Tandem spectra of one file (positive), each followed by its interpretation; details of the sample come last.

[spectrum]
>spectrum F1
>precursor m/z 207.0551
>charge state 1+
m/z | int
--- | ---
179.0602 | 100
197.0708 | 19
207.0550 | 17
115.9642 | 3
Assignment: Best structure, with high confidence: phenazine-1-carboxylic acid, O=C(O)c1cccc2nc3ccccc3nc12 (C13H8N2O2, [M+H-H2O]+). (p = 0.96). Retention 5.6 min.
Candidates for C13H8N2O2 [M+H-H2O]+, with the chance of each: phenazine-1-carboxylic acid, O=C(O)c1cccc2nc3ccccc3nc12 96%; none of these 4%
Peak formulas, by exact mass: m/z 179.0602 C12H7N2+ (CO lost); m/z 207.0550 precursor

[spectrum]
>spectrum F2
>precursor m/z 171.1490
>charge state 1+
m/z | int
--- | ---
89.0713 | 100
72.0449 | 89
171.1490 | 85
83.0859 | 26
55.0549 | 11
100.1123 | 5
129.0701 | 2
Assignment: Likely formula C9H18N2O ([M+H]+, ion C9H19N2O+). (p = 0.90). Retention 5.6 min.
Candidates for C9H18N2O [M+H]+, with the chance of each: 3-Cyclohexyl-1,1-dimethylurea, CN(C)C(=O)NC1CCCCC1 28%; none of these 72%
Peak formulas, by exact mass: m/z 55.0549 C4H7+ (C5H12N2O lost); m/z 72.0449 C3H6NO+ (C6H13N lost); m/z 83.0859 C6H11+ (C3H8N2O lost); m/z 89.0713 C3H9N2O+ (C6H10 lost); m/z 100.1123 C6H14N+ (C3H5NO lost); m/z 171.1490 precursor

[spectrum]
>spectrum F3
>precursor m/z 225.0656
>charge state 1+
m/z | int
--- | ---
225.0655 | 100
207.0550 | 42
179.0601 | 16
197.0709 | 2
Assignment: The ion is C13H9N2O2+. (p = 1.00). Retention 5.6 min.
Peak formulas, by exact mass: m/z 179.0601 C12H7N2+ (CH2O2 lost); m/z 207.0550 C13H7N2O+ (H2O lost); m/z 225.0655 precursor

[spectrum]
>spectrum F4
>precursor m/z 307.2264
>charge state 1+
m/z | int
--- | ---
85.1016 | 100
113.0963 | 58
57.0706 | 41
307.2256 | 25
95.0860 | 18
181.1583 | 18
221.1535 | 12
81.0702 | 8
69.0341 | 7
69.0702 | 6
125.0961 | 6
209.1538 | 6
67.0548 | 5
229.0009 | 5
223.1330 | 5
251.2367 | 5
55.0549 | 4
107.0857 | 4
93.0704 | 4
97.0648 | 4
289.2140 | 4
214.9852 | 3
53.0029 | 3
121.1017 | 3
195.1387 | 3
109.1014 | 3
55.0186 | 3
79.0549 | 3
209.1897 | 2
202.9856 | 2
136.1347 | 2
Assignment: The ion is C19H31O3+. (p = 0.98). Retention 5.6 min.
Peak formulas, by exact mass: m/z 55.0549 C4H7+; m/z 57.0706 C4H9+; m/z 67.0548 C5H7+; m/z 69.0341 C4H5O+; m/z 69.0702 C5H9+; m/z 81.0702 C6H9+; m/z 85.1016 C6H13+; m/z 93.0704 C7H9+; m/z 95.0860 C7H11+; m/z 107.0857 C8H11+; m/z 113.0963 C7H13O+ (C12H18O2 lost); m/z 125.0961 C8H13O+ (C11H18O2 lost); m/z 181.1583 C12H21O+ (C7H10O2 lost); m/z 209.1538 C13H21O2+ (C6H10O lost); m/z 221.1535 C14H21O2+ (C5H10O lost); m/z 223.1330 C13H19O3+ (C6H12 lost); m/z 251.2367 C17H31O+ (C2O2 lost); m/z 307.2256 precursor

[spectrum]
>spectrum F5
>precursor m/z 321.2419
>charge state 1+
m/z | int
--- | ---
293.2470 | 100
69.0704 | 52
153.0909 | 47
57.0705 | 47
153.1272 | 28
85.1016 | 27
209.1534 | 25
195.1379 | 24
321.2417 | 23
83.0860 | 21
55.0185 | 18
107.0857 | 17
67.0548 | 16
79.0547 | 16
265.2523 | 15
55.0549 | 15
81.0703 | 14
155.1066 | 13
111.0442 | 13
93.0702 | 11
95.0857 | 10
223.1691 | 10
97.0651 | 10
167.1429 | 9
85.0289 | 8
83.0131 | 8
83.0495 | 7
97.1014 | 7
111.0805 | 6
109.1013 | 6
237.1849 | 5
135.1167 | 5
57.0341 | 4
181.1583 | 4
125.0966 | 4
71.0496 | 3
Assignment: The ion is C20H33O3+. (p = 1.00). Retention 5.7 min.
Peak formulas, by exact mass: m/z 55.0185 C3H3O+; m/z 55.0549 C4H7+; m/z 57.0341 C3H5O+; m/z 57.0705 C4H9+; m/z 67.0548 C5H7+; m/z 69.0704 C5H9+; m/z 79.0547 C6H7+; m/z 81.0703 C6H9+; m/z 83.0131 C4H3O2+; m/z 83.0495 C5H7O+; m/z 83.0860 C6H11+; m/z 85.0289 C4H5O2+; m/z 85.1016 C6H13+; m/z 93.0702 C7H9+; m/z 95.0857 C7H11+; m/z 97.0651 C6H9O+; m/z 97.1014 C7H13+; m/z 107.0857 C8H11+; m/z 109.1013 C8H13+; m/z 111.0442 C6H7O2+; m/z 111.0805 C7H11O+; m/z 125.0966 C8H13O+ (C12H20O2 lost); m/z 135.1167 C10H15+ (C10H18O3 lost); m/z 153.0909 C9H13O2+ (C11H20O lost); m/z 153.1272 C10H17O+ (C10H16O2 lost); m/z 155.1066 C9H15O2+ (C11H18O lost); m/z 167.1429 C11H19O+ (C9H14O2 lost); m/z 181.1583 C12H21O+ (C8H12O2 lost); m/z 195.1379 C12H19O2+ (C8H14O lost); m/z 209.1534 C13H21O2+ (C7H12O lost); m/z 223.1691 C14H23O2+ (C6H10O lost); m/z 237.1849 C15H25O2+ (C5H8O lost); m/z 265.2523 C18H33O+ (C2O2 lost); m/z 293.2470 C19H33O2+ (CO lost); m/z 321.2417 precursor

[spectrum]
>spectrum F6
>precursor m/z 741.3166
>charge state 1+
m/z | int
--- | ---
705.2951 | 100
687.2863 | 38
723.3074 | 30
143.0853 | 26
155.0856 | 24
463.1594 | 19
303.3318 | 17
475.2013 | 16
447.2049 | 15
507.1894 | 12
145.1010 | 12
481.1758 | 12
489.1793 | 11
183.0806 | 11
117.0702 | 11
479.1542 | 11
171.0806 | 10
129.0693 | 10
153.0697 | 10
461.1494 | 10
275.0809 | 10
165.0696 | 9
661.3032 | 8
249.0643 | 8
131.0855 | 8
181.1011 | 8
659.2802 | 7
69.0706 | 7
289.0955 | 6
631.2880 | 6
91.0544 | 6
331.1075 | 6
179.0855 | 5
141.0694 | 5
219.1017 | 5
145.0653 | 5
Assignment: C40H48F3N2O6S+ fits the precursor and fragments; [M+H]+ of C40H47F3N2O6S. Structure not assigned. Retention 5.7 min.
Peak formulas, by exact mass: m/z 69.0706 C5H9+; m/z 91.0544 C7H7+; m/z 129.0693 C10H9+; m/z 131.0855 C10H11+; m/z 141.0694 C11H9+; m/z 143.0853 C11H11+; m/z 145.1010 C11H13+; m/z 155.0856 C12H11+; m/z 171.0806 C12H11O+; m/z 275.0809 C17H11N2O2+; m/z 289.0955 C16H12F3N2+; m/z 447.2049 C28H26F3N2+; m/z 461.1494 C27H23F2N2OS+; m/z 463.1594 C24H28FO6S+; m/z 475.2013 C29H29F2N2S+; m/z 489.1793 C29H24F3N2O2+; m/z 507.1894 C29H26F3N2O3+; m/z 687.2863 C40H42F3N2O3S+ (3 H2O lost); m/z 705.2951 C40H45F2NO6S+•; m/z 723.3074 C40H46F3N2O5S+ (H2O lost)

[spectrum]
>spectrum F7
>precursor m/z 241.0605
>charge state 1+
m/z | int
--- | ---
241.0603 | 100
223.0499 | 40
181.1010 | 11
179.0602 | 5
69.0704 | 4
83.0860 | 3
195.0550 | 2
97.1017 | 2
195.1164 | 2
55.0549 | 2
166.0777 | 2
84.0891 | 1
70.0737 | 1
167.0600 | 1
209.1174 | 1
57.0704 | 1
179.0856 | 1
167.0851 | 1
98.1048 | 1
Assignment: Likely formula C13H8N2O3 ([M+H]+, ion C13H9N2O3+). (p = 0.96). Retention 5.7 min.
Candidates for C13H8N2O3 [M+H]+, with the chance of each: 2-Hydroxyphenanzine-1-Carboxylic acid, O=C(O)c1c2[nH]c3ccccc3nc-2ccc1=O 9%; 6-hydroxyphenazine-1-carboxylic acid, O=C(O)c1cccc2nc3c(O)cccc3nc12 9%; 1,4-DPCA, O=C(O)c1c[nH]c2c(ccc3cccnc32)c1=O 7%; none of these 75%
Peak formulas, by exact mass: m/z 179.0602 C12H7N2+ (CH2O3 lost); m/z 195.0550 C12H7N2O+ (CH2O2 lost); m/z 223.0499 C13H7N2O2+ (H2O lost); m/z 241.0603 precursor

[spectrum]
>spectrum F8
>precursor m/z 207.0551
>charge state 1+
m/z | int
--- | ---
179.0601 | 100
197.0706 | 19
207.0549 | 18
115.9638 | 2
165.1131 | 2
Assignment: Best structure, with high confidence: phenazine-1-carboxylic acid, O=C(O)c1cccc2nc3ccccc3nc12 (C13H8N2O2, [M+H-H2O]+). (p = 0.96). Retention 5.7 min.
Candidates for C13H8N2O2 [M+H-H2O]+, with the chance of each: phenazine-1-carboxylic acid, O=C(O)c1cccc2nc3ccccc3nc12 96%; none of these 4%
Peak formulas, by exact mass: m/z 179.0601 C12H7N2+ (CO lost); m/z 207.0549 precursor

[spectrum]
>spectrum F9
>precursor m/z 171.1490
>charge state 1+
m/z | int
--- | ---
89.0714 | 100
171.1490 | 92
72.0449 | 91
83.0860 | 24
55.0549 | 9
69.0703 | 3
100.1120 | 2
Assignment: Likely formula C9H18N2O ([M+H]+, ion C9H19N2O+). (p = 0.90). Retention 5.7 min.
Candidates for C9H18N2O [M+H]+, with the chance of each: 3-Cyclohexyl-1,1-dimethylurea, CN(C)C(=O)NC1CCCCC1 28%; none of these 72%
Peak formulas, by exact mass: m/z 55.0549 C4H7+ (C5H12N2O lost); m/z 72.0449 C3H6NO+ (C6H13N lost); m/z 83.0860 C6H11+ (C3H8N2O lost); m/z 89.0714 C3H9N2O+ (C6H10 lost); m/z 171.1490 precursor

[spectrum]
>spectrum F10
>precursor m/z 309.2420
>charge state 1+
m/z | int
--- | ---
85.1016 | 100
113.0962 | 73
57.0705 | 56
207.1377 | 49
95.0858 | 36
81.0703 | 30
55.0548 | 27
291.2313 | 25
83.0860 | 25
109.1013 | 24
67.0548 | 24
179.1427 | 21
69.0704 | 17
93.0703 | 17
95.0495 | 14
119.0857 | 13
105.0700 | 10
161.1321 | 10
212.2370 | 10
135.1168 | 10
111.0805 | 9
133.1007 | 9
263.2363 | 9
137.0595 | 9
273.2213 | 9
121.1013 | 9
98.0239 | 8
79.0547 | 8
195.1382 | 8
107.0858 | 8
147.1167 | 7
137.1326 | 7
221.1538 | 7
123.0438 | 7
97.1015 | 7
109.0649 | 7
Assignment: The ion is C19H33O3+. (p = 0.99). Retention 5.7 min.
Peak formulas, by exact mass: m/z 55.0548 C4H7+; m/z 57.0705 C4H9+; m/z 67.0548 C5H7+; m/z 69.0704 C5H9+; m/z 79.0547 C6H7+; m/z 81.0703 C6H9+; m/z 83.0860 C6H11+; m/z 85.1016 C6H13+; m/z 93.0703 C7H9+; m/z 95.0495 C6H7O+; m/z 95.0858 C7H11+; m/z 97.1015 C7H13+; m/z 105.0700 C8H9+; m/z 107.0858 C8H11+; m/z 109.0649 C7H9O+; m/z 109.1013 C8H13+; m/z 111.0805 C7H11O+ (C12H22O2 lost); m/z 113.0962 C7H13O+ (C12H20O2 lost); m/z 119.0857 C9H11+ (C10H22O3 lost); m/z 121.1013 C9H13+ (C10H20O3 lost); m/z 123.0438 C7H7O2+ (C12H26O lost); m/z 133.1007 C10H13+ (C9H20O3 lost); m/z 135.1168 C10H15+ (C9H18O3 lost); m/z 137.0595 C8H9O2+ (C11H24O lost); m/z 137.1326 C10H17+ (C9H16O3 lost); m/z 147.1167 C11H15+ (C8H18O3 lost); m/z 161.1321 C12H17+ (C7H16O3 lost); m/z 179.1427 C12H19O+ (C7H14O2 lost); m/z 195.1382 C12H19O2+ (C7H14O lost); m/z 207.1377 C13H19O2+ (C6H14O lost); m/z 221.1538 C14H21O2+ (C5H12O lost); m/z 263.2363 C18H31O+ (CH2O2 lost); m/z 273.2213 C19H29O+ (2 H2O lost); m/z 291.2313 C19H31O2+ (H2O lost)

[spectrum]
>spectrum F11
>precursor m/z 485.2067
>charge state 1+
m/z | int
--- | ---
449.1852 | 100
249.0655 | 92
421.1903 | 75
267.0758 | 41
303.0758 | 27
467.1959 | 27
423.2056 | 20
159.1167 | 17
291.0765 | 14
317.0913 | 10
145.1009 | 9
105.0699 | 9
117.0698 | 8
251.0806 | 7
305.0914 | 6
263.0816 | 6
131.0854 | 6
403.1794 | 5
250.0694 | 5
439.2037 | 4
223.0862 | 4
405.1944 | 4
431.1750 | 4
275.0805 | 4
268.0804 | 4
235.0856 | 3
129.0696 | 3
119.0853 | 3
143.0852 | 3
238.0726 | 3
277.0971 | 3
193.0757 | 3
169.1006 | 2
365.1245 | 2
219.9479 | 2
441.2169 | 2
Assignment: Likely formula C29H28N2O5 ([M+H]+, ion C29H29N2O5+). (p = 0.96). Retention 5.8 min.
Peak formulas, by exact mass: m/z 105.0699 C8H9+; m/z 117.0698 C9H9+; m/z 131.0854 C10H11+; m/z 145.1009 C11H13+; m/z 159.1167 C12H15+; m/z 223.0862 C14H11N2O+; m/z 249.0655 C15H9N2O2+; m/z 263.0816 C16H11N2O2+; m/z 267.0758 C15H11N2O3+; m/z 291.0765 C17H11N2O3+ (C12H18O2 lost); m/z 303.0758 C18H11N2O3+ (C11H18O2 lost); m/z 421.1903 C28H25N2O2+ (CH2O2 + H2O lost); m/z 449.1852 C29H25N2O3+ (2 H2O lost); m/z 467.1959 C29H27N2O4+ (H2O lost)

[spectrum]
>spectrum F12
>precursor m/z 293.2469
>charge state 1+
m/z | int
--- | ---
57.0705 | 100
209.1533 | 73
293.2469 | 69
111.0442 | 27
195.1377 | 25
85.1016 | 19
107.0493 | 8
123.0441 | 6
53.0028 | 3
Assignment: Likely formula C19H32O2 ([M+H]+, ion C19H33O2+). Likely class: Phenols. (p = 0.99). Retention 5.8 min.
Candidates for C19H32O2 [M+H]+, with the chance of each: 2-hexyl-5-heptylresorcinol, CCCCCCCc1cc(O)c(CCCCCC)c(O)c1 30%; CCCCCCCc1c(O)cc(CCCC(C)C)cc1O (in silico) 7%; none of these 63%
Peak formulas, by exact mass: m/z 57.0705 C4H9+; m/z 85.1016 C6H13+; m/z 107.0493 C7H7O+ (C12H26O lost); m/z 111.0442 C6H7O2+ (C13H26 lost); m/z 123.0441 C7H7O2+ (C12H26 lost); m/z 195.1377 C12H19O2+ (C7H14 lost); m/z 209.1533 C13H21O2+ (C6H12 lost); m/z 293.2469 precursor

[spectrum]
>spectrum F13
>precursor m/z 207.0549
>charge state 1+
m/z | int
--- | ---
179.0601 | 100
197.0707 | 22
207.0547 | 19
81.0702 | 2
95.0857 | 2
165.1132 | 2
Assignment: Best structure, with high confidence: phenazine-1-carboxylic acid, O=C(O)c1cccc2nc3ccccc3nc12 (C13H8N2O2, [M+H-H2O]+). (p = 0.96). Retention 5.8 min.
Candidates for C13H8N2O2 [M+H-H2O]+, with the chance of each: phenazine-1-carboxylic acid, O=C(O)c1cccc2nc3ccccc3nc12 96%; none of these 4%
Peak formulas, by exact mass: m/z 179.0601 C12H7N2+ (CO lost); m/z 207.0547 precursor

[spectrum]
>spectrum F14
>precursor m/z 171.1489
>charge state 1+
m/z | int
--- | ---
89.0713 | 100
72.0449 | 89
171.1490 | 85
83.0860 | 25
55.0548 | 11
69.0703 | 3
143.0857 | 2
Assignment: Likely formula C9H18N2O ([M+H]+, ion C9H19N2O+). (p = 0.90). Retention 5.8 min.
Candidates for C9H18N2O [M+H]+, with the chance of each: 3-Cyclohexyl-1,1-dimethylurea, CN(C)C(=O)NC1CCCCC1 28%; none of these 72%
Peak formulas, by exact mass: m/z 55.0548 C4H7+ (C5H12N2O lost); m/z 72.0449 C3H6NO+ (C6H13N lost); m/z 83.0860 C6H11+ (C3H8N2O lost); m/z 89.0713 C3H9N2O+ (C6H10 lost); m/z 171.1490 precursor

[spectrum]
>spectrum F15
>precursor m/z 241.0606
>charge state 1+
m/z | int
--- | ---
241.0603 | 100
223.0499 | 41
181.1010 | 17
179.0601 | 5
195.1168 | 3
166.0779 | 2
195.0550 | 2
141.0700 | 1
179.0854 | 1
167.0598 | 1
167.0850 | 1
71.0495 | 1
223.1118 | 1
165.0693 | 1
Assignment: Likely formula C13H8N2O3 ([M+H]+, ion C13H9N2O3+). (p = 0.98). Retention 5.9 min.
Candidates for C13H8N2O3 [M+H]+, with the chance of each: 2-Hydroxyphenanzine-1-Carboxylic acid, O=C(O)c1c2[nH]c3ccccc3nc-2ccc1=O 9%; 6-hydroxyphenazine-1-carboxylic acid, O=C(O)c1cccc2nc3c(O)cccc3nc12 9%; 1,4-DPCA, O=C(O)c1c[nH]c2c(ccc3cccnc32)c1=O 7%; none of these 75%
Peak formulas, by exact mass: m/z 179.0601 C12H7N2+ (CH2O3 lost); m/z 195.0550 C12H7N2O+ (CH2O2 lost); m/z 223.0499 C13H7N2O2+ (H2O lost); m/z 241.0603 precursor

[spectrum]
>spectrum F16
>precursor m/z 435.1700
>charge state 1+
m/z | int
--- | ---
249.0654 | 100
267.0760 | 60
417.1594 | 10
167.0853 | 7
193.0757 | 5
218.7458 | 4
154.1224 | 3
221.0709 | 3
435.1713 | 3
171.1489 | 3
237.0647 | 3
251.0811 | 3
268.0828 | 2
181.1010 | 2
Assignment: Ion formula probably C28H23N2O3+. (p = 0.63). Retention 5.9 min.
Peak formulas, by exact mass: m/z 167.0853 C13H11+; m/z 193.0757 C13H9N2+; m/z 249.0654 C15H9N2O2+ (C13H14O lost); m/z 267.0760 C15H11N2O3+ (C13H12 lost); m/z 417.1594 C28H21N2O2+ (H2O lost); m/z 435.1713 precursor

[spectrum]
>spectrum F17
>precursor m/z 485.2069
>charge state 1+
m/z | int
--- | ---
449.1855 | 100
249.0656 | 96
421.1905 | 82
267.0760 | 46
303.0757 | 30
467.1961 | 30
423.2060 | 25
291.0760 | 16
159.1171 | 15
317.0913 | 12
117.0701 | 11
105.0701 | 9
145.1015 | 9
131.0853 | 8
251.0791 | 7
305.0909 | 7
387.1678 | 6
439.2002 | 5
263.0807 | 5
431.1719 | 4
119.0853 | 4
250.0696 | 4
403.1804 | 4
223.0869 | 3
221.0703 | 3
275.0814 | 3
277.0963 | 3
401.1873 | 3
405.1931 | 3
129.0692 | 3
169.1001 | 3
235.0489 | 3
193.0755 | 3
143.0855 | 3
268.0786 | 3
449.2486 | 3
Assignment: Likely formula C29H28N2O5 ([M+H]+, ion C29H29N2O5+). Likely class: Diazanaphthalenes. (p = 0.96). Retention 5.9 min.
Peak formulas, by exact mass: m/z 105.0701 C8H9+; m/z 117.0701 C9H9+; m/z 119.0853 C9H11+; m/z 131.0853 C10H11+; m/z 145.1015 C11H13+; m/z 159.1171 C12H15+; m/z 249.0656 C15H9N2O2+; m/z 267.0760 C15H11N2O3+; m/z 291.0760 C17H11N2O3+ (C12H18O2 lost); m/z 421.1905 C28H25N2O2+ (CH2O2 + H2O lost); m/z 423.2060 C28H27N2O2+ (CH2O3 lost); m/z 449.1855 C29H25N2O3+ (2 H2O lost); m/z 467.1961 C29H27N2O4+ (H2O lost)

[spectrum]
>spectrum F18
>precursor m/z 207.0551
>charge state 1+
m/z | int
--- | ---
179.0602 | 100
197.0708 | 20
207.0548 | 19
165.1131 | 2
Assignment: Best structure, with high confidence: phenazine-1-carboxylic acid, O=C(O)c1cccc2nc3ccccc3nc12 (C13H8N2O2, [M+H-H2O]+). (p = 0.96). Retention 5.9 min.
Candidates for C13H8N2O2 [M+H-H2O]+, with the chance of each: phenazine-1-carboxylic acid, O=C(O)c1cccc2nc3ccccc3nc12 96%; none of these 4%
Peak formulas, by exact mass: m/z 179.0602 C12H7N2+ (CO lost); m/z 207.0548 precursor

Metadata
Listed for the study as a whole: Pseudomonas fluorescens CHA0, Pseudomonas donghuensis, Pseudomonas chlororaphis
Mass spectrometer: Q Exactive HF
Preparation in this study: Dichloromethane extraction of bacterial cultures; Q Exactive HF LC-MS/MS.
Extract: dichloromethane
Title: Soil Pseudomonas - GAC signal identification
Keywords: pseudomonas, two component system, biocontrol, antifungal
